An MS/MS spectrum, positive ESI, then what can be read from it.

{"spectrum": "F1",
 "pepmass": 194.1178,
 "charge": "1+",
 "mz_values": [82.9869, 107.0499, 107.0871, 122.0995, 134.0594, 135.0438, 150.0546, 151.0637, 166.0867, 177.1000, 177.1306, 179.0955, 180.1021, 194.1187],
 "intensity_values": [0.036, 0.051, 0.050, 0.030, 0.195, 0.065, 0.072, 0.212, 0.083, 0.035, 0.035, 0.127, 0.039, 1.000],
 "annotation": ["", "C7H7O+ (loss of C4H9NO)", "", "", "C8H8NO+ (loss of C3H8O)", "C8H7O2+ (loss of C3H9N)", "C8H8NO2+ (loss of C3H8)", "C8H9NO2+•", "C9H12NO2+ (loss of C2H4)", "", "", "", "C10H14NO2+ (loss of CH2)", "precursor"]}
Annotation: Likely formula C11H15NO2 ([M+H]+, ion C11H16NO2+). Confidence 0.93. RT = 4.3 min.
Possible structures for C11H15NO2 [M+H]+ (probability): Ethyl 4-(dimethylamino)benzoate, CCOC(=O)c1ccc(N(C)C)cc1, p=0.22; something else, p=0.78

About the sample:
Sample origin: Homo sapiens
Mass spectrometer: maXis
Treatment: antibiotic use within <1 week
Clinical group: vaginal birth
Material: stool
Extract: 90% EtOH
Data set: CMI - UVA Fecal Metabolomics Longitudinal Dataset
